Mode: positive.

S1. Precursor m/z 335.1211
strong (>30%): 335.1211 [C14H20N2NaO6+ (precursor)]
medium (5-30%): 275.1004 [C12H16N2NaO4+] 289.2028
weak (<5%): 70.0653 [C4H8N+] 84.0810 [C5H10N+] 317.1107 [C14H18N2NaO5+] 274.1890 215.7912 72.0811 [C4H10N+] 63.9818
What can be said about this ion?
The ion is C14H20N2NaO6+. Another ion of the same compound would help confirm this. Estimated probability 0.97. It comes off at 2.4 min.

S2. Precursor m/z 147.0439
strong (>30%): 119.0492 [C8H7O+] 147.0441 [C9H7O2+ (precursor)] 91.0543 [C7H7+]
medium (5-30%): 105.0699 119.0851 84.0810 124.0147
weak (<5%): 123.9643 120.0530 130.0869
Which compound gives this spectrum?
The ion is C9H7O2+. Estimated probability 1.00. It comes off at 3.9 min.

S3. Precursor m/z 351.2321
strong (>30%): 351.2328 [C24H31O2+ (precursor)]
medium (5-30%): 305.2258 [C23H29+] 333.2211 [C24H29O+] 223.1487 [C17H19+] 159.1173 [C12H15+] 195.1170 [C15H15+] 211.1488 [C16H19+] 105.0695 [C8H9+] 81.0701 [C6H9+] 197.1329 [C15H17+] 306.2285
weak (<5%): 157.1000 209.1314 283.1668 160.1985 274.1018 107.0853 [C8H11+] 147.1160 [C11H15+] 95.0859 [C7H11+]
Annotation?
Best ion formula, uncertain: C24H31O2+. Estimated probability 0.84. It comes off at 3.8 min.

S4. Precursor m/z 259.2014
strong (>30%): 86.0964 [C5H12N+]
medium (5-30%): 146.1174 [C7H16NO2+] 91.9113 168.0867 72.8925 70.8948
Identity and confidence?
Ion C13H27N2O3+, likely [M+H]+ of C13H26N2O3; structure open. Estimated probability 0.91. It comes off at 3.1 min.
Candidates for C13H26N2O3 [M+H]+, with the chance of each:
Leu-leu-ome, COC(=O)C(CC(C)C)NC(=O)C(N)CC(C)C: 0.30
CCC(C)C(NC(=O)C(N)CC(C)C)C(=O)OC (in silico): 0.03
other: 0.67

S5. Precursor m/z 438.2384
strong (>30%): 438.2386 [C25H32N3O4+ (precursor)] 350.1397 [C21H20NO4+] 251.0703 [C16H11O3+]
medium (5-30%): 204.1014 [C12H14NO2+] 349.1549 [C21H21N2O3+] 147.0442 [C9H7O2+] 324.1601 [C20H22NO3+] 86.0965 [C5H12N+] 70.0655 [C4H8N+] 421.2134 [C25H29N2O4+] 252.2223 292.2032 275.8547
weak (<5%): 72.0810 [C4H10N+]
Which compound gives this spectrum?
Ion C25H32N3O4+, likely [M+H]+ of C25H31N3O4; structure open. Estimated probability 0.91. It comes off at 2.9 min.

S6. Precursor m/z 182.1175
strong (>30%): 122.0964 [C8H12N+] 182.1186 [C10H16NO2+ (precursor)]
medium (5-30%): 136.0755 [C8H10NO+] 123.0437 [C7H7O2+]
Identity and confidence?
Ion C10H16NO2+, likely [M+H]+ of C10H15NO2; structure open. Estimated probability 0.91. It comes off at 4.1 min.

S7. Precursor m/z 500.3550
strong (>30%): 500.3570 [C23H46N7O5+ (precursor)] 86.0965 [C5H12N+] 253.1660 [C12H21N4O2+]
medium (5-30%): 72.0811 [C4H10N+] 70.0654 [C4H8N+] 270.1927 [C12H24N5O2+] 110.0715 [C5H8N3+] 387.2728 185.1024 115.0874 [C5H11N2O+] 211.1568 455.6630 196.1466 112.0869 [C5H10N3+] 183.9550 171.8737 277.1045
Annotation?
Ion C23H46N7O5+, likely [M+H]+ of C23H45N7O5; structure open. Estimated probability 0.90. It comes off at 2.6 min.

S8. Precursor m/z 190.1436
strong (>30%): 190.1436 [C9H20NO3+ (precursor)]
medium (5-30%): 144.1383 [C8H18NO+] 126.0913 [C7H12NO+] 101.0597 [C5H9O2+] 85.0648 [C5H9O+] 60.0812 [C3H10N+] 144.1020 [C7H14NO2+] 130.0861 [C6H12NO2+] 84.0809 [C5H10N+] 154.0861 55.0547 [C4H7+] 100.0756 [C5H10NO+] 90.0550 [C3H8NO2+]
weak (<5%): 87.0442 [C4H7O2+] 112.0756 [C6H10NO+] 83.0493 [C5H7O+] 98.0963 [C6H12N+] 172.0970 95.0603 70.0653 [C4H8N+] 149.0116 128.0705 [C6H10NO2+]
Identity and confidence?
The ion is C9H20NO3+. Estimated probability 0.99. It comes off at 0.3 min.

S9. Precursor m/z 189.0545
strong (>30%): 189.0544 [C11H9O3+ (precursor)] 147.0442 [C9H7O2+]
medium (5-30%): 161.0598 [C10H9O2+] 105.0698 [C8H9+] 129.0703 143.0858 148.1356
weak (<5%): 86.9498
Which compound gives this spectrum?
The ion is C11H9O3+. Estimated probability 0.98. It comes off at 3.3 min.

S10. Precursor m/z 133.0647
strong (>30%): 133.0648 [C9H9O+ (precursor)]
medium (5-30%): 105.0700 [C8H9+] 91.0543 [C7H7+]
weak (<5%): 86.0964 115.0542 [C9H7+] 103.0540 [C8H7+] 74.0239 55.0185 [C3H3O+] 79.0545 [C6H7+] 104.0734 87.1003 92.9001 92.1168 77.0753
What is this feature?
C9H8O, seen as [M+H]+. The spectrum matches cinnamaldehyde, O=CC=Cc1ccccc1 (MSI level 2). A positional isomer or stereoisomer could give the same spectrum. (Phenylpropanoids and polyketides / Cinnamaldehydes). It comes off at 3.7 min.

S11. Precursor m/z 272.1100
strong (>30%): 272.1118 [C10H19NNaO6+ (precursor)]
medium (5-30%): 70.0654 [C4H8N+] 84.0809 [C5H10N+] 254.1027 182.0806 [C9H12NO3+] 208.0963 110.0596 [C6H8NO+] 224.0911 116.0702 [C5H10NO2+] 87.0439 [C4H7O2+] 114.0660 122.0598 [C7H8NO+] 175.1183 126.0545 [C6H8NO2+] 213.1225
weak (<5%): 130.0862 [C6H12NO2+] 72.0811 [C4H10N+] 236.0923 128.0699 [C6H10NO2+] 171.0766 112.0871 152.0698 [C8H10NO2+]
What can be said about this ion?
The ion is C10H19NNaO6+. Another ion of the same compound would help confirm this. Estimated probability 0.91. It comes off at 0.4 min.

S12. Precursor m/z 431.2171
strong (>30%): 86.0965 [C5H12N+] 267.1704 [C14H23N2O3+] 250.1430 [C14H20NO3+]
medium (5-30%): 123.0444 [C7H7O2+] 72.0810 [C4H10N+] 149.9965 346.1411 84.0809 [C5H10N+] 209.7844 124.0124
weak (<5%): 69.0703 [C5H9+] 52.9599
Best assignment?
Ion C23H31N2O6+, likely [M+H]+ of C23H30N2O6; structure open. Class: Phenols. Estimated probability 0.96. It comes off at 3.0 min.
Candidates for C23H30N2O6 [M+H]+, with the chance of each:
O=C(CCc1ccc(O)c(O)c1)NCCCCCNC(=O)CCc1ccc(O)c(O)c1 (in silico): 0.20
other: 0.80

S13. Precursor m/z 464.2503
strong (>30%): 86.0965 [C5H12N+] 131.1178 [C6H15N2O+]
medium (5-30%): 242.1501 [C11H20N3O3+] 225.1236 [C11H17N2O3+] 166.0863 [C9H12NO2+] 208.0960 [C11H14NO3+] 120.0808 [C8H10N+]
weak (<5%): 84.0444
What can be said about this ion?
The ion is C22H34N5O6+. Estimated probability 0.99. It comes off at 2.7 min.

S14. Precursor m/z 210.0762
strong (>30%): 210.0745 [C10H12NO4+ (precursor)] 182.0809 [C9H12NO3+] 150.0549 [C8H8NO2+] 122.0600 [C7H8NO+] 164.0706 [C9H10NO2+] 166.0857 [C9H12NO2+]
medium (5-30%): 121.0646 148.0757 [C9H10NO+] 94.0651 [C6H8N+] 192.0656 [C10H10NO3+] 152.0703 [C8H10NO2+] 106.0652 [C7H8N+] 136.0756 [C8H10NO+] 164.0824 101.0601 110.0599 70.0655 193.0966 87.0439 84.0808 109.0760 55.0547
Which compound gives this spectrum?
C10H11NO4, [M+H]+: N-Benzyloxycarbonylglycine or an isomer (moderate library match). O=C(O)CNC(=O)OCc1ccccc1. (Benzene and substituted derivatives). It comes off at 0.4 min.

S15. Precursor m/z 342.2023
strong (>30%): 342.2027 [C16H28N3O5+ (precursor)] 110.0712 [C5H8N3+] 296.1968 [C15H26N3O3+]
medium (5-30%): 156.0768 [C6H10N3O2+] 84.0809 [C5H10N+] 95.0603 [C5H7N2+] 112.0875 [C5H10N3+] 92.0086 76.9208
Best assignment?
Ion C16H28N3O5+, likely [M+H]+ of C16H27N3O5; structure open. Estimated probability 0.87. It comes off at 0.7 min.
Candidates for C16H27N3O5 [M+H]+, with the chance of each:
O=C(CC(O)CCCCCCCO)NC(Cc1cnc[nH]1)C(=O)O (in silico): 0.16
other: 0.84

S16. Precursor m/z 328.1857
strong (>30%): 70.0655 [C4H8N+] 231.1341 [C10H19N2O4+] 328.1870 [C15H26N3O5+ (precursor)] 84.0807 [C5H10N+] 86.0600 [C4H8NO+]
medium (5-30%): 72.0811 [C4H10N+] 130.0863 [C6H12NO2+] 166.0865 [C9H12NO2+] 110.0714 [C5H8N3+] 81.0337 [C5H5O+] 114.0554 [C5H8NO2+] 223.0715 310.1295 86.0963 [C5H12N+] 116.0707 [C5H10NO2+] 84.0447 [C4H6NO+] 294.0600 156.0773 [C6H10N3O2+] 224.0757 264.0892
weak (<5%): 234.0413
What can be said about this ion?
Ion C15H26N3O5+, likely [M+H]+ of C15H25N3O5; structure open. Class: Carboxylic acids and derivatives. Estimated probability 0.98. It comes off at 0.5 min.
Candidates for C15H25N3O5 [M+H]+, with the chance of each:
CC(C)C(NC(=O)C1CC(O)CN1C(=O)C1CCCN1)C(=O)O (in silico): 0.20
other: 0.80

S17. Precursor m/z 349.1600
strong (>30%): 349.1621 [C14H25N2O8+ (precursor)] 259.1288 [C11H19N2O5+]
medium (5-30%): 84.0810 [C5H10N+] 130.0863 [C6H12NO2+] 129.1018 [C6H13N2O+] 169.0969 [C8H13N2O2+]
weak (<5%): 167.0814 [C8H11N2O2+] 331.1534 70.0654 [C4H8N+] 72.0812 [C4H10N+] 181.0973 [C9H13N2O2+] 81.0335 [C5H5O+] 122.0602 [C7H8NO+] 112.0758 [C6H10NO+] 213.0882 240.8062 147.8466 127.9676
Identity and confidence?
Level 4: C14H24N2O8 | [M+H]+. It comes off at 0.3 min.

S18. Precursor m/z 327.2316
strong (>30%): 327.2317 [C22H31O2+ (precursor)] 253.1953 [C19H25+] 159.1172 [C12H15+]
medium (5-30%): 147.1172 [C11H15+] 107.0855 [C8H11+] 133.1010 [C10H13+] 121.1011 [C9H13+] 309.2207 [C22H29O+] 105.0701 [C8H9+] 161.1328 [C12H17+] 173.1320 [C13H17+] 131.0857 [C10H11+] 95.0858 [C7H11+] 119.0855 [C9H11+] 81.0702 [C6H9+] 145.1009 [C11H13+] 175.1480 [C13H19+]
weak (<5%): 185.1319 [C14H17+] 281.2260 [C21H29+] 157.1013 [C12H13+] 213.1633 [C16H21+] 251.1797 [C19H23+]
Best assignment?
The ion is C22H31O2+. Estimated probability 1.00. It comes off at 4.1 min.

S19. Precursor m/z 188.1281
strong (>30%): 188.1281 [C9H18NO3+ (precursor)] 170.1175 [C9H16NO2+] 88.0757 [C4H10NO+] 101.0597 [C5H9O2+] 100.0756 [C5H10NO+] 128.0705 [C6H10NO2+] 152.1070 [C9H14NO+] 72.0811 [C4H10N+]
medium (5-30%): 142.0863 [C7H12NO2+] 170.0634 55.0547 [C4H7+] 70.0654 [C4H8N+] 84.0809 [C5H10N+] 171.1492 83.0493 [C5H7O+] 124.1121 [C8H14N+] 130.0862 [C6H12NO2+] 126.0912 [C7H12NO+] 82.0653 [C5H8N+] 114.0913 [C6H12NO+] 112.0755 [C6H10NO+]
weak (<5%): 86.0600 [C4H8NO+]
Annotation?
Ion C9H18NO3+, likely [M+H]+ of C9H17NO3; structure open. Estimated probability 0.84. It comes off at 0.3 min.

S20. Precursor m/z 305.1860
strong (>30%): 180.1019 [C10H14NO2+]
medium (5-30%): 166.0863 [C9H12NO2+] 287.1381 138.0912 [C8H12NO+] 245.1655 [C15H21N2O+] 124.0756 [C7H10NO+] 245.1281 [C14H17N2O2+] 108.0808 [C7H10N+] 95.0855 [C7H11+]
weak (<5%): 305.1823 168.1018 181.1054
What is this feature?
The ion is C17H25N2O3+. Estimated probability 0.98. It comes off at 3.4 min.

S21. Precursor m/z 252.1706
strong (>30%): 210.1602 [C11H20N3O+] 192.1493 [C11H18N3+]
medium (5-30%): 134.0966 [C9H12N+] 252.1691 [C13H22N3O2+ (precursor)] 116.0709 [C5H10NO2+] 92.1068 141.8400 234.1586
Which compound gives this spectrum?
Best ion formula, uncertain: C13H22N3O2+. Another ion of the same compound would help confirm this. Estimated probability 0.62. It comes off at 1.9 min.

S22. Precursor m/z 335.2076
strong (>30%): 335.2074 [C17H27N4O3+ (precursor)] 289.2020 [C16H25N4O+]
medium (5-30%): 274.1911 [C16H24N3O+] 290.1859 [C16H24N3O2+] 291.2175 [C16H27N4O+]
weak (<5%): 262.1919 [C15H24N3O+] 83.0604 [C4H7N2+] 290.2107
Identity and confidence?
Level 4: C17H26N4O3 | [M+H]+. It comes off at 2.3 min.

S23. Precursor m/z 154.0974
strong (>30%): 95.0604 [C5H7N2+] 131.0189 154.0975 [C7H12N3O+ (precursor)]
medium (5-30%): 112.0869 [C5H10N3+] 137.0709 [C7H9N2O+] 136.0868 [C7H10N3+] 149.0295 113.0082 100.0244
weak (<5%): 132.0195 119.0190 118.0348 126.0770 70.0653 110.0599 109.0760 [C6H9N2+] 136.9307 126.0914 101.0083 96.0636 128.0193
Annotation?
[M+H]+, C7H11N3O, CC(=O)NCCc1c[nH]cn1, N-Acetylhistamine [level 2] Isomers are not excluded. Belongs to Organic acids and derivatives / Carboxylic acids and derivatives. It comes off at 0.3 min.

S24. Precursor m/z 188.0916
strong (>30%): 111.0440 [C6H7O2+] 69.0338 [C4H5O+] 188.0919 [C8H14NO4+ (precursor)] 83.0493 [C5H7O+] 146.0600 60.0448 [C2H6NO+] 128.0705 [C6H10NO2+]
medium (5-30%): 129.0546 [C6H9O3+] 86.0601 [C4H8NO+] 170.0604 118.0652 145.1012 170.0814 [C8H12NO3+] 86.0970 [C5H12N+] 144.0800 72.0812 [C4H10N+] 161.0957 110.0601 [C6H8NO+] 184.8949 56.0499 [C3H6N+] 52.9336
What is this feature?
The ion is C8H14NO4+. Estimated probability 1.00. It comes off at 2.4 min.

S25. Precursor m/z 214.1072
strong (>30%): 214.1071 [C10H16NO4+ (precursor)] 70.0654 [C4H8N+] 196.0965 [C10H14NO3+] 84.0809 [C5H10N+]
medium (5-30%): 123.0915 168.0652 [C8H10NO3+] 150.0911 [C9H12NO+] 72.0810 [C4H10N+] 136.0757 [C8H10NO+] 168.1019 [C9H14NO2+] 81.0336 [C5H5O+] 97.0285 [C5H5O2+] 116.0703 [C5H10NO2+] 114.0547 [C5H8NO2+] 86.0963 [C5H12N+] 178.0859 [C10H12NO2+] 100.0756 [C5H10NO+] 101.0595 [C5H9O2+] 196.0602 82.0651 [C5H8N+] 169.0971 197.0916
What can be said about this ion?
The ion is C10H16NO4+. Estimated probability 1.00. It comes off at 0.4 min.

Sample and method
Species: Mus musculus
Mass spectrometer: Q Exactive
Run details: latitude and longitude as deposited: 40.10 N, 107.25 W; social defeat: SHC; treatment: vehicle (borate-buffered saline); time: day 62; material: feces; setting: normal light:dark cycle; method: C18 reverse phase, positive mode, Q Exactive; strain: C57BL/6N
Data set: ONR Primary - Stool
MassIVE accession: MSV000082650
